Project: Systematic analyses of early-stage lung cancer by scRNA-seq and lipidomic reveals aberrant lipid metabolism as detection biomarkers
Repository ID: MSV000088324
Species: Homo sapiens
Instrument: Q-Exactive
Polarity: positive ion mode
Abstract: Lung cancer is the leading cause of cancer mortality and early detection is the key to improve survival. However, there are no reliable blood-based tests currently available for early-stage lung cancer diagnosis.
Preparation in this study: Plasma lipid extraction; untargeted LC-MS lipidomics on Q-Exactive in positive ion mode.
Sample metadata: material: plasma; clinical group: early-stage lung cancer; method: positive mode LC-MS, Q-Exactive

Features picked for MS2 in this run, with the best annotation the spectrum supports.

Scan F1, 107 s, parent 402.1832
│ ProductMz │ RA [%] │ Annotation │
│ 59.0614 │ 14 │ C2H7N2+ │
│ 88.1129 │ 10 │ C5H14N+ │
│ 89.0606 │ 8 │  │
│ 96.0817 │ 4 │ C6H10N+ │
│ 103.0398 │ 17 │ C4H7O3+ │
│ 110.0972 │ 10 │ C7H12N+ │
│ 129.0190 │ 8 │ C5H5O4+ │
│ 133.0865 │ 4 │  │
│ 185.0819 │ 4 │ C9H13O4+ │
│ 261.1041 │ 10 │ C14H14FN2O2+ │
│ 358.1939 │ 12 │ C20H25FN3O2+ │
│ 382.1783 │ 3 │ C21H24N3O4+ │
│ 385.2077 │ 5 │  │
│ 402.1838 │ 100 │ precursor │
Call: moxifloxacin, COc1c(N2CC3CCCNC3C2)c(F)cc2c(=O)c(C(=O)O)cn(C3CC3)c12 or a close isomer (C21H24FN3O4, [M+H]+). Likely class: Quinolines and derivatives. Estimated probability 0.91.
Chance of each structure for C21H24FN3O4 [M+H]+: moxifloxacin, COc1c(N2CC3CCCNC3C2)c(F)cc2c(=O)c(C(=O)O)cn(C3CC3)c12: 0.44; COc1cc2c(=O)c(C(=O)O)cn(C3CC3)c2c(F)c1N1CC2CCCNC2C1: 0.04; COc1c(N2CCC(C3(N)CC3)C2)ccc2c(=O)c(C(=O)O)cn(C3CC3F)c12: 0.03; something else: 0.49

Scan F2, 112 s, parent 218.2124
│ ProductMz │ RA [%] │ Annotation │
│ 57.0708 │ 2 │ C4H9+ │
│ 70.0661 │ 5 │ C4H8N+ │
│ 71.0865 │ 3 │ C5H11+ │
│ 75.0450 │ 1 │ C3H7O2+ │
│ 88.0766 │ 11 │ C4H10NO+ │
│ 102.0922 │ 4 │ C5H12NO+ │
│ 106.0871 │ 8 │ C4H12NO2+ │
│ 141.0010 │ 1 │  │
│ 148.0764 │ 2 │  │
│ 156.1751 │ 3 │ C10H22N+ │
│ 176.1074 │ 1 │  │
│ 190.1234 │ 2 │  │
│ 200.2017 │ 7 │ C12H26NO+ │
│ 218.2122 │ 100 │ precursor │
Call: Likely formula C12H27NO2 ([M+H]+, ion C12H28NO2+). Likely class: Organonitrogen compounds. Estimated probability 0.90.
Chance of each structure for C12H27NO2 [M+H]+: 2-[2-hydroxyethyl(octyl)amino]ethanol, CCCCCCCCN(CCO)CCO: 0.44; something else: 0.56

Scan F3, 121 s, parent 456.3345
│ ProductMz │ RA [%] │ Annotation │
│ 59.0614 │ 100 │  │
│ 60.0818 │ 16 │ C3H10N+ │
│ 81.0707 │ 8 │ C6H9+ │
│ 85.0293 │ 70 │ C4H5O2+ │
│ 88.1130 │ 25 │ C5H14N+ │
│ 91.9308 │ 8 │  │
│ 93.0705 │ 6 │ C7H9+ │
│ 95.0862 │ 8 │ C7H11+ │
│ 102.1286 │ 14 │ C6H16N+ │
│ 107.0863 │ 6 │ C8H11+ │
│ 121.1017 │ 10 │ C9H13+ │
│ 135.1172 │ 9 │ C10H15+ │
│ 277.2181 │ 9 │ C18H29O2+ │
│ 456.3333 │ 92 │ precursor │
Call: CAR 18:2;O2, C25H45NO6, [M+H]+; acylcarnitine by its class-specific fragments.

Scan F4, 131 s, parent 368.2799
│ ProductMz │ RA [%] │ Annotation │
│ 59.0615 │ 4 │  │
│ 60.0817 │ 13 │ C3H10N+ │
│ 67.0552 │ 5 │ C5H7+ │
│ 69.0708 │ 4 │ C5H9+ │
│ 81.0708 │ 6 │ C6H9+ │
│ 83.0863 │ 3 │  │
│ 85.0293 │ 100 │ C4H5O2+ │
│ 95.0862 │ 6 │ C7H11+ │
│ 119.0497 │ 7 │ C8H7O+ │
│ 119.0862 │ 3 │  │
│ 123.1174 │ 4 │  │
│ 144.1025 │ 4 │  │
│ 189.1642 │ 5 │ C14H21+ │
│ 368.2808 │ 60 │ precursor │
Call: acylcarnitine; CAR 14:2; C21H37NO4; [M+H]+.

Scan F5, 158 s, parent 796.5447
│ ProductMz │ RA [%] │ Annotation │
│ 57.0709 │ 43 │ C4H9+ │
│ 59.0613 │ 9 │  │
│ 87.0449 │ 24 │ C4H7O2+ │
│ 89.0606 │ 100 │ C4H9O2+ │
│ 121.0656 │ 21 │ C8H9O+ │
│ 131.0709 │ 8 │ C6H11O3+ │
│ 133.0865 │ 50 │ C6H13O3+ │
│ 147.0809 │ 18 │ C10H11O+ │
│ 165.0917 │ 8 │ C10H13O2+ │
│ 177.1134 │ 15 │ C8H17O4+ │
│ 233.1909 │ 29 │ C16H25O+ │
│ 277.2171 │ 25 │ C18H29O2+ │
│ 779.5159 │ 14 │ C40H75O14+ │
│ 796.5463 │ 48 │ precursor │
Call: Likely formula C40H74O14 ([M+NH4]+, ion C40H78NO14+). Likely class: Benzene and substituted derivatives. Estimated probability 0.97.
Chance of each structure for C40H74O14 [M+NH4]+: Triton X-100.13, CC(C)(C)CC(C)(C)c1ccc(OCCOCCOCCOCCOCCOCCOCCOCCOCCOCCOCCOCCOCCO)cc1: 0.48; CCCCCCCCc1ccc(OCCOCCOCCOCCOCCOCCOCCOCCOCCOCCOCCOCCOCCO)cc1: 0.15; something else: 0.37

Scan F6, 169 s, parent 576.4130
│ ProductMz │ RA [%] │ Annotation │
│ 57.0709 │ 45 │ C4H9+ │
│ 59.0614 │ 38 │  │
│ 89.0606 │ 100 │ C4H9O2+ │
│ 104.1077 │ 14 │  │
│ 121.0655 │ 32 │ C8H9O+ │
│ 133.0865 │ 50 │ C6H13O3+ │
│ 147.0806 │ 13 │ C10H11O+ │
│ 165.0915 │ 17 │ C10H13O2+ │
│ 177.1127 │ 15 │ C8H17O4+ │
│ 184.0741 │ 17 │  │
│ 233.1904 │ 24 │ C16H25O+ │
│ 277.2171 │ 32 │ C18H29O2+ │
│ 559.3866 │ 63 │ C30H55O9+ │
│ 576.4122 │ 60 │ precursor │
Call: The ion is C30H58NO9+. Estimated probability 1.00.

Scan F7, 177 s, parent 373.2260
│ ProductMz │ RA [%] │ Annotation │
│ 59.0614 │ 100 │ C2H7N2+ │
│ 69.0709 │ 4 │ C5H9+ │
│ 71.0865 │ 4 │  │
│ 81.0708 │ 4 │  │
│ 83.0864 │ 4 │ C6H11+ │
│ 85.0293 │ 12 │  │
│ 88.1130 │ 18 │ C5H14N+ │
│ 95.0864 │ 5 │ C7H11+ │
│ 97.1021 │ 4 │  │
│ 99.0813 │ 3 │  │
│ 109.1020 │ 3 │  │
│ 299.2591 │ 5 │  │
│ 355.2855 │ 12 │  │
Call: The ion is C18H34N2O4P+. Another ion of the same compound would help confirm this. Estimated probability 0.94.

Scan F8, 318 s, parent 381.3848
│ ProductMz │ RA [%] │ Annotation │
│ 59.0614 │ 20 │ C2H7N2+ │
│ 79.0549 │ 5 │ C6H7+ │
│ 81.0708 │ 67 │ C6H9+ │
│ 87.0449 │ 2 │  │
│ 88.1126 │ 2 │  │
│ 91.9298 │ 2 │  │
│ 98.0973 │ 38 │ C6H12N+ │
│ 115.1234 │ 2 │  │
│ 307.3111 │ 4 │ C20H39N2+ │
│ 308.2947 │ 6 │ C20H38NO+ │
│ 325.3230 │ 4 │ C20H41N2O+ │
│ 364.3589 │ 10 │ C24H46NO+ │
│ 365.3596 │ 2 │  │
│ 381.3852 │ 100 │ precursor │
Call: Likely formula C24H48N2O ([M+H]+, ion C24H49N2O+). Estimated probability 0.86.

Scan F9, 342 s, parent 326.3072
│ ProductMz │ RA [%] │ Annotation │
│ 57.0707 │ 11 │ C4H9+ │
│ 59.0498 │ 2 │  │
│ 59.0613 │ 5 │  │
│ 70.0659 │ 2 │ C4H8N+ │
│ 71.0863 │ 8 │ C5H11+ │
│ 81.0710 │ 3 │ C6H9+ │
│ 83.0862 │ 2 │ C6H11+ │
│ 85.1019 │ 3 │ C6H13+ │
│ 88.0766 │ 100 │ C4H10NO+ │
│ 89.0799 │ 3 │  │
│ 91.9297 │ 8 │  │
│ 95.0864 │ 5 │ C7H11+ │
│ 103.0761 │ 10 │  │
│ 326.3062 │ 57 │ precursor │
Call: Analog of Palmitoylethanolamide (CCCCCCCCCCCCCCCC(=O)NCCO); mass difference +26.0157, +C2H2. Likely C20H39NO2, observed as [M+H]+. Treat the relationship as a lead only.

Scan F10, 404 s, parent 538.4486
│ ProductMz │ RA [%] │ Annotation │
│ 55.0551 │ 21 │ C4H7+ │
│ 67.0553 │ 32 │ C5H7+ │
│ 69.0708 │ 40 │ C5H9+ │
│ 81.0709 │ 44 │ C6H9+ │
│ 83.0864 │ 33 │ C6H11+ │
│ 95.0864 │ 38 │ C7H11+ │
│ 97.1020 │ 33 │ C7H13+ │
│ 101.0606 │ 30 │ C5H9O2+ │
│ 109.1021 │ 29 │ C8H13+ │
│ 111.0449 │ 35 │ C6H7O2+ │
│ 121.1016 │ 24 │ C9H13+ │
│ 129.0555 │ 28 │ C6H9O3+ │
│ 503.4126 │ 61 │ C32H55O4+ │
│ 521.4219 │ 100 │ C32H57O5+ │
Call: Best ion formula, uncertain: C32H60NO5+. Estimated probability 0.56.

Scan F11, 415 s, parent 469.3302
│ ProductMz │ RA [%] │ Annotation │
│ 57.0708 │ 31 │ C4H9+ │
│ 59.0614 │ 43 │  │
│ 71.0864 │ 47 │ C5H11+ │
│ 85.1018 │ 24 │ C6H13+ │
│ 88.1128 │ 10 │  │
│ 89.0603 │ 7 │  │
│ 91.9278 │ 13 │  │
│ 91.9337 │ 14 │  │
│ 101.0605 │ 14 │ C5H9O2+ │
│ 111.0450 │ 23 │ C6H7O2+ │
│ 147.0662 │ 7 │ C6H11O4+ │
│ 300.2212 │ 6 │  │
│ 329.1713 │ 7 │  │
│ 469.3297 │ 100 │ precursor │
Call: The ion is C28H46NaO4+. Another ion of the same compound would help confirm this. Estimated probability 0.91.

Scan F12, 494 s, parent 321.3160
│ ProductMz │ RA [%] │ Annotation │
│ 57.0707 │ 10 │ C4H9+ │
│ 67.0552 │ 11 │ C5H7+ │
│ 69.0708 │ 52 │ C5H9+ │
│ 71.0862 │ 10 │ C5H11+ │
│ 81.0706 │ 17 │ C6H9+ │
│ 83.0861 │ 30 │ C6H11+ │
│ 88.1128 │ 13 │  │
│ 91.9319 │ 26 │  │
│ 95.0864 │ 15 │ C7H11+ │
│ 97.1018 │ 36 │ C7H13+ │
│ 109.1014 │ 11 │ C8H13+ │
│ 111.1172 │ 14 │ C8H15+ │
│ 149.0242 │ 14 │  │
│ 321.3162 │ 100 │ precursor │
Call: The ion is C22H41O+. May be an in-source fragment. Estimated probability 0.93.

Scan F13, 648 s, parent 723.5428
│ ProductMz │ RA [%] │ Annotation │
│ 59.0614 │ 14 │ C2H7N2+ │
│ 71.0736 │ 5 │  │
│ 86.0973 │ 70 │ C5H12N+ │
│ 88.1129 │ 44 │ C5H14N+ │
│ 91.9294 │ 18 │  │
│ 95.0864 │ 5 │ C7H11+ │
│ 146.9824 │ 57 │ C2H5NaO4P+ │
│ 171.0809 │ 42 │ C12H11O+ │
│ 184.0741 │ 35 │  │
│ 540.4788 │ 90 │  │
│ 541.4798 │ 26 │  │
│ 664.4706 │ 60 │ C36H68NNaO6P+ │
│ 665.4735 │ 5 │  │
│ 723.5458 │ 100 │ precursor │
Call: Likely formula C39H77N2O6P ([M+Na]+, ion C39H77N2NaO6P+). Likely class: Sphingolipids. Estimated probability 0.95.

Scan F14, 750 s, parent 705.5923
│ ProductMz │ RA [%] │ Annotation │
│ 60.0818 │ 3 │  │
│ 86.0973 │ 16 │ C5H12N+ │
│ 125.0004 │ 10 │ C2H6O4P+ │
│ 184.0740 │ 100 │  │
│ 185.0778 │ 4 │  │
│ 705.5927 │ 5 │ precursor │
Call: Lipid: SM 34:0;O2 (C39H81N2O6P, [M+H]+).

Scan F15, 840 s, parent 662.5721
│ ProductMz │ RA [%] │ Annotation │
│ 57.0709 │ 24 │ C4H9+ │
│ 67.0551 │ 17 │ C5H7+ │
│ 71.0865 │ 16 │ C5H11+ │
│ 81.0708 │ 17 │ C6H9+ │
│ 91.0553 │ 15 │ C7H7+ │
│ 95.0864 │ 22 │ C7H11+ │
│ 119.0862 │ 16 │ C9H11+ │
│ 203.1808 │ 17 │ C15H23+ │
│ 269.2270 │ 15 │ C20H29+ │
│ 287.2389 │ 23 │ C20H31O+ │
│ 341.3061 │ 100 │ C21H41O3+ │
│ 361.2765 │ 21 │ C23H37O3+ │
│ 439.2042 │ 13 │  │
│ 495.2690 │ 23 │  │
Call: Best ion formula, uncertain: C41H76NO5+.

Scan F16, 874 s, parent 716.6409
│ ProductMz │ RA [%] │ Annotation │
│ 57.0345 │ 24 │ C3H5O+ │
│ 57.0709 │ 42 │ C4H9+ │
│ 71.0865 │ 60 │ C5H11+ │
│ 75.0451 │ 33 │ C3H7O2+ │
│ 81.0708 │ 46 │ C6H9+ │
│ 83.0864 │ 29 │ C6H11+ │
│ 85.1021 │ 38 │ C6H13+ │
│ 95.0864 │ 58 │ C7H11+ │
│ 97.1020 │ 25 │ C7H13+ │
│ 109.1019 │ 31 │ C8H13+ │
│ 341.3063 │ 100 │ C21H41O3+ │
│ 415.3433 │ 100 │ C24H47O5+ │
│ 681.6053 │ 74 │ C42H81O6+ │
│ 682.6077 │ 25 │  │
Call: The ion is C42H86NO7+. Likely class: Glycerolipids. Estimated probability 1.00.

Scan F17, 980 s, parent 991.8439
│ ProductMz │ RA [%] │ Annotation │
│ 81.0711 │ 3 │  │
│ 83.0869 │ 4 │  │
│ 84.9121 │ 75 │  │
│ 88.1130 │ 100 │ C5H14N+ │
│ 91.9322 │ 20 │  │
│ 95.0864 │ 5 │ C7H11+ │
│ 102.1287 │ 6 │ C6H16N+ │
│ 125.9685 │ 3 │  │
│ 165.9624 │ 3 │  │
│ 329.2595 │ 3 │  │
│ 450.7048 │ 3 │  │
│ 470.6787 │ 3 │  │
│ 552.2877 │ 3 │  │
│ 552.5098 │ 3 │  │
Call: The ion is C63H111N2O6+. Another ion of the same compound would help confirm this. Estimated probability 0.96.

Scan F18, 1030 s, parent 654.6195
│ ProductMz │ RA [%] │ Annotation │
│ 69.0707 │ 10 │ C5H9+ │
│ 81.0708 │ 19 │ C6H9+ │
│ 95.0863 │ 22 │ C7H11+ │
│ 97.1018 │ 10 │ C7H13+ │
│ 109.1020 │ 25 │ C8H13+ │
│ 133.1021 │ 15 │ C10H13+ │
│ 135.1173 │ 23 │ C10H15+ │
│ 147.1175 │ 28 │ C11H15+ │
│ 149.1333 │ 13 │ C11H17+ │
│ 161.1333 │ 23 │ C12H17+ │
│ 175.1485 │ 11 │ C13H19+ │
│ 215.1806 │ 10 │ C16H23+ │
│ 369.3532 │ 100 │ C27H45+ │
│ 370.3557 │ 18 │  │
Call: CE 17:1, C44H76O2, [M+NH4]+; cholesteryl ester by its class-specific fragments.
